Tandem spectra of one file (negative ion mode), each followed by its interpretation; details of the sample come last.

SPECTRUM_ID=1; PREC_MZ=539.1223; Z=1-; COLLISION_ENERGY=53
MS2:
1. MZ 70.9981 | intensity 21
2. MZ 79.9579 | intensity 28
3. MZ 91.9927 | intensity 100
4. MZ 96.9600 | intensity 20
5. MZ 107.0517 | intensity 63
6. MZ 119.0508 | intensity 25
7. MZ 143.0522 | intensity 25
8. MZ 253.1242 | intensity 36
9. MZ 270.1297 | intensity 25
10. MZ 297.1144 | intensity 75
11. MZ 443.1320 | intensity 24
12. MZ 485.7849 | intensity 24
No annotation. tR 388 s.

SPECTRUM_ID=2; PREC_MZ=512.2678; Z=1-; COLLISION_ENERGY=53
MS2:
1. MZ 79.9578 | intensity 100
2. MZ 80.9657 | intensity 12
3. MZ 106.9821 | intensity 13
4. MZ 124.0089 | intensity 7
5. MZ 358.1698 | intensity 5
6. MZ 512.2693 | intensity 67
Peaks explained: 358.1698 C17H28NO5S-, 80.9657 HO3S-. Ion C26H42NO7S-, likely [M-H]- of C26H43NO7S; structure open. Likely class: Steroids and steroid derivatives. Estimated probability 0.99. tR 417 s.
Chance of each structure for C26H43NO7S [M-H]-: 9% CC(C=CC(=O)NCCS(=O)(=O)O)C1CCC2C3C(O)C(O)C4CC(O)CCC4(C)C3CCC12C; 4% CC(CCC(=O)NCCS(=O)(=O)O)C1CCC2C3C(O)C=C4CC(O)CCC4(C)C3CC(O)C12C (in silico); 87% something else

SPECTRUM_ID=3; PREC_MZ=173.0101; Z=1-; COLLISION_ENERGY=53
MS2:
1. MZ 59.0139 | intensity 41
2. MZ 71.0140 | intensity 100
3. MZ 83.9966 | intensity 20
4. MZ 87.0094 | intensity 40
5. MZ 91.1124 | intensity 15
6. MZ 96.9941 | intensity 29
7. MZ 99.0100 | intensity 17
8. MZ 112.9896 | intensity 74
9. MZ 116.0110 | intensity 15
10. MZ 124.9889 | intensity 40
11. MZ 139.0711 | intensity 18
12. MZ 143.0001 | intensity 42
Fragments: 96.9941 C4HO3-, 87.0094 C3H3O3-, 71.0140 C3H3O2-, 59.0139 C2H3O2-. Ion formula C6H5O6-; adduct and structure open. Estimated probability 0.92. tR 449 s.

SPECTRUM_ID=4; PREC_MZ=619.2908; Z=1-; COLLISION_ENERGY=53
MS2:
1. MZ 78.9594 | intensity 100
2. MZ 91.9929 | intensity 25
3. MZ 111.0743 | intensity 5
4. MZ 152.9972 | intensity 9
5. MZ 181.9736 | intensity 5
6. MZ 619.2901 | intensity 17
No confident match or formula. tR 460 s.

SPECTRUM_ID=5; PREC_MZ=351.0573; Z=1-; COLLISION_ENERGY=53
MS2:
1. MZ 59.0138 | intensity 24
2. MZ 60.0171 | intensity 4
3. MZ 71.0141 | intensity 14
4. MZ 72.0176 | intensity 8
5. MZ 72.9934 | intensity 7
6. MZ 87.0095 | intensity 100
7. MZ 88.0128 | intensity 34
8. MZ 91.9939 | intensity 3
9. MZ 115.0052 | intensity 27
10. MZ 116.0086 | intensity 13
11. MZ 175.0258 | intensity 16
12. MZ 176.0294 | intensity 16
Peaks explained: 175.0258 C6H7O6-, 87.0095 C3H3O3-, 59.0138 C2H3O2-. Ion formula C12H15O12-; adduct and structure open. Estimated probability 1.00. tR 466 s.
Chance of each structure for C6H8O6 [2M-H]-: 30% Ascorbic acid, O=C1OC(C(O)CO)C(O)=C1O; 25% 1,5,6-trihydroxyhexane-2,3,4-trione, O=C(CO)C(=O)C(=O)C(O)CO; 12% 2-oxopropanoyl 2,3-dihydroxypropanoate, CC(=O)C(=O)OC(=O)C(O)CO; 10% 5-dehydro-4-deoxy-glucuronic acid, O=CC(O)C(O)CC(=O)C(=O)O; 23% something else

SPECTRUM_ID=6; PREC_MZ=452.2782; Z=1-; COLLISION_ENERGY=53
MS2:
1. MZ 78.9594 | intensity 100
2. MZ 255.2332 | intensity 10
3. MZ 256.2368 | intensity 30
lysophosphatidylethanolamine; LPE 16:0; C21H44NO7P; [M-H]-. tR 472 s.

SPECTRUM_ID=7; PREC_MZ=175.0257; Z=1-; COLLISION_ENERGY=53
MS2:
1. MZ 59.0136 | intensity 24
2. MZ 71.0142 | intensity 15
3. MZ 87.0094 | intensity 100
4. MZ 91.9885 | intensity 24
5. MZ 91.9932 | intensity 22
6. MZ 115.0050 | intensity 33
Main product ions: 87.0094 C3H3O3-, 71.0142 C3H3O2-, 59.0136 C2H3O2-. Ion formula C6H7O6-; adduct and structure open. Estimated probability 0.90. tR 505 s.

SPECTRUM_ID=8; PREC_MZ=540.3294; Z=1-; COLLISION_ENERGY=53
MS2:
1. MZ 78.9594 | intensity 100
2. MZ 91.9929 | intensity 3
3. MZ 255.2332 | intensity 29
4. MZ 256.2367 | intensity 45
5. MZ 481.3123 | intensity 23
Fragment formulas: 255.2332 C16H31O2-, 78.9594 O3P-. Lipid LPC 16:0 (C24H50NO7P, [M+HCOO]-); chains and positions are not fixed. Estimated probability 0.92. tR 544 s.

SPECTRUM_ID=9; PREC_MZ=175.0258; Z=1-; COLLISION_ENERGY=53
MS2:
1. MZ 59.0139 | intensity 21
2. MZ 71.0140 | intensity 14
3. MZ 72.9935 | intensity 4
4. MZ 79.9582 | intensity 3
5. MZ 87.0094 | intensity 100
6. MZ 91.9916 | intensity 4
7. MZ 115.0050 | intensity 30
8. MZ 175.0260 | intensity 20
Peaks explained: 87.0094 C3H3O3-, 72.9935 C2HO3-, 71.0140 C3H3O2-, 59.0139 C2H3O2-. Ion formula C6H7O6-; adduct and structure open. Estimated probability 0.90. tR 550 s.

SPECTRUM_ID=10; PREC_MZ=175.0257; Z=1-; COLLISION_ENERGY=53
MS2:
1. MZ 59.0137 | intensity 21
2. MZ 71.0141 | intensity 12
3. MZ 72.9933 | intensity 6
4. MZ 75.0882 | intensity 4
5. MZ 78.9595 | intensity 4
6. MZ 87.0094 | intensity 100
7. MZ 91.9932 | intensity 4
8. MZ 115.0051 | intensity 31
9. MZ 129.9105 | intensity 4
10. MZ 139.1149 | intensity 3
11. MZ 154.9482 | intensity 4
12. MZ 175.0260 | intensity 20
Ion formula C6H7O6-; adduct and structure open. Estimated probability 0.90. tR 573 s.

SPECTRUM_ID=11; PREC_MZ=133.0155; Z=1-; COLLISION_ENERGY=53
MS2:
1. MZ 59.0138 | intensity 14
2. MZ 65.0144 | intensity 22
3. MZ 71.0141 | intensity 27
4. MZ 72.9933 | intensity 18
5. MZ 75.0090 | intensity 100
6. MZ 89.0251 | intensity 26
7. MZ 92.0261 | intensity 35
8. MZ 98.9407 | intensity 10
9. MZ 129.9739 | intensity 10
Main product ions: 89.0251 C3H5O3-, 75.0090 C2H3O3-, 71.0141 C3H3O2-. Ion formula C4H5O5-; adduct and structure open. Estimated probability 0.90. tR 573 s.

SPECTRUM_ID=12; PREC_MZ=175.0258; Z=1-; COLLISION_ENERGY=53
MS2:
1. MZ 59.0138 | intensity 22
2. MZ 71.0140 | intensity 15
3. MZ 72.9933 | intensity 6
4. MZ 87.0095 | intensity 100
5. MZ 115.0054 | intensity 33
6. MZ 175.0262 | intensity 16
Fragment formulas: 87.0095 C3H3O3-, 59.0138 C2H3O2-. Ion formula C6H7O6-; adduct and structure open. Estimated probability 0.90. tR 598 s.

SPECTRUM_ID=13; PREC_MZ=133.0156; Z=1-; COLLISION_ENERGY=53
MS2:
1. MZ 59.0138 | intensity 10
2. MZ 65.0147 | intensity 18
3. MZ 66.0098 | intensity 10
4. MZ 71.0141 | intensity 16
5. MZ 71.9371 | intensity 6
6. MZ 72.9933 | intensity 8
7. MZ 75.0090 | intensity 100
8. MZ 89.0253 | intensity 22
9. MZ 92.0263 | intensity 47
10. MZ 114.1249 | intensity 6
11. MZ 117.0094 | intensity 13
Peaks explained: 89.0253 C3H5O3-, 75.0090 C2H3O3-, 72.9933 C2HO3-, 71.0141 C3H3O2-, 59.0138 C2H3O2-. Ion formula C4H5O5-; adduct and structure open. Estimated probability 0.90. tR 599 s.

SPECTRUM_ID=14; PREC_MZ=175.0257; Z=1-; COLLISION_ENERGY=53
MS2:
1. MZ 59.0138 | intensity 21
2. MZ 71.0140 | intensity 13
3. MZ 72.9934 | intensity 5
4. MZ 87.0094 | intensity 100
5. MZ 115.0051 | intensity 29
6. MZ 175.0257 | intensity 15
Main product ions: 87.0094 C3H3O3-, 71.0140 C3H3O2-, 59.0138 C2H3O2-. Ion formula C6H7O6-; adduct and structure open. Estimated probability 0.90. tR 624 s.

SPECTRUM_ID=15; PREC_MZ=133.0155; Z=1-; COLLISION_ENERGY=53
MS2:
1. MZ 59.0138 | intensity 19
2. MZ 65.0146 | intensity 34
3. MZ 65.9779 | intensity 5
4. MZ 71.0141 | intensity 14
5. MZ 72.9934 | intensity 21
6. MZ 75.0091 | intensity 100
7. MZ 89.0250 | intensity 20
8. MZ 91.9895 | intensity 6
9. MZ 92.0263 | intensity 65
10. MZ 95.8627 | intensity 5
Peaks explained: 75.0091 C2H3O3-, 72.9934 C2HO3-. Ion formula C4H5O5-; adduct and structure open. Estimated probability 0.90. tR 624 s.

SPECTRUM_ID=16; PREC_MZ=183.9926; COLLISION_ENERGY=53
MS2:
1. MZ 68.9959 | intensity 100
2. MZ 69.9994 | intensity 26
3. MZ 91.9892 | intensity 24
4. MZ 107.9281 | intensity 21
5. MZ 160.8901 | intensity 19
Unassigned. tR 647 s.

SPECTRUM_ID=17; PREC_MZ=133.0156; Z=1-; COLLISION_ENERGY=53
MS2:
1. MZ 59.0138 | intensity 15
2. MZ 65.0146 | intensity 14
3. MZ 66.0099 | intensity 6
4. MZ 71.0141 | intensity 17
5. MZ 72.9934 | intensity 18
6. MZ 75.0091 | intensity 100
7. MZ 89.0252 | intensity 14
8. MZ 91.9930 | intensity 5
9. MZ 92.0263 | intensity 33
Assigned ions: 75.0091 C2H3O3-, 72.9934 C2HO3-, 71.0141 C3H3O2-. Ion formula C4H5O5-; adduct and structure open. Estimated probability 0.90. tR 665 s.

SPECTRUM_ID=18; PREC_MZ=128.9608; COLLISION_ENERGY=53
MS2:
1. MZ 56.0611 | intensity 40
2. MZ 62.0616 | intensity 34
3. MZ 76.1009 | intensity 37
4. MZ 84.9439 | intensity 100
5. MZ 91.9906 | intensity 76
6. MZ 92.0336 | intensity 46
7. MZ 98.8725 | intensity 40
No annotation. tR 674 s.

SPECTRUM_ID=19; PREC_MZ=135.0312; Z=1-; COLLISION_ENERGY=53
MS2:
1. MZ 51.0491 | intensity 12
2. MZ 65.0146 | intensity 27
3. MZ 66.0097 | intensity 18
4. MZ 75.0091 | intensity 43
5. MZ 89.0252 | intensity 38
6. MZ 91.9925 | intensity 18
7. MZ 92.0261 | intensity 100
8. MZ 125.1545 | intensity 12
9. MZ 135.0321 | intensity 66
Fragment formulas: 92.0261 C4H2N3-, 65.0146 C3HN2-. Ion formula C5H3N4O-; adduct and structure open. Estimated probability 1.00. tR 735 s.

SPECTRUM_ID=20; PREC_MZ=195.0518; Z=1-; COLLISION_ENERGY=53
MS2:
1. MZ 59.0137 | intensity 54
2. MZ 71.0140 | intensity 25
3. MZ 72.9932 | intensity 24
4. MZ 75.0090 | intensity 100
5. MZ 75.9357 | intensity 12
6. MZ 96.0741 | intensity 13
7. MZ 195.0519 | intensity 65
Ion formula C6H11O7-; adduct and structure open. Estimated probability 0.92. tR 767 s.

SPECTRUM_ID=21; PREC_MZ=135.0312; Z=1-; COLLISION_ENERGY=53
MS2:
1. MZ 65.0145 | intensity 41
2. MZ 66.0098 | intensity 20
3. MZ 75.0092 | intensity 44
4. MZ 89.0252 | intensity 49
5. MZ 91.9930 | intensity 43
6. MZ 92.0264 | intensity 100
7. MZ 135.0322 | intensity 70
Peaks explained: 92.0264 C4H2N3-, 65.0145 C3HN2-. Ion formula C5H3N4O-; adduct and structure open. Estimated probability 1.00. tR 771 s.

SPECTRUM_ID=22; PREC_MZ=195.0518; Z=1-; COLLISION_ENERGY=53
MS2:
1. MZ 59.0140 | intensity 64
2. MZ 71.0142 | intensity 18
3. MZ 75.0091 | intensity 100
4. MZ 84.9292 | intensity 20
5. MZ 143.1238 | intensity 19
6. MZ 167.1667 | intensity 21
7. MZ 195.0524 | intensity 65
Peaks explained: 75.0091 C2H3O3-, 71.0142 C3H3O2-, 59.0140 C2H3O2-. Ion formula C6H11O7-; adduct and structure open. Estimated probability 0.92. tR 815 s.

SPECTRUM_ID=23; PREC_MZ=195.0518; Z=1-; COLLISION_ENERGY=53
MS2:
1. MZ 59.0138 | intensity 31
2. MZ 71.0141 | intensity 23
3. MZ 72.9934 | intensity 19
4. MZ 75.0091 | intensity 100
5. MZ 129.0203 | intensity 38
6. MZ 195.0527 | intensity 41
Fragment formulas: 129.0203 C5H5O4-, 75.0091 C2H3O3-, 72.9934 C2HO3-, 71.0141 C3H3O2-, 59.0138 C2H3O2-. Ion formula C6H11O7-; adduct and structure open. Estimated probability 0.92. tR 841 s.

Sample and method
Sample origin: Mus musculus
Instrument: Thermo Q Exactive Orbitrap
Material: duodenum intestinal content
Treatment: vehicle (saline)
Time: 4 h after injection
This injection: treatment group: Vehicle; chromatography: HILIC; Merck SeQuant ZIC-HILIC (150 x 2.1 mm, 5 µm)
Project: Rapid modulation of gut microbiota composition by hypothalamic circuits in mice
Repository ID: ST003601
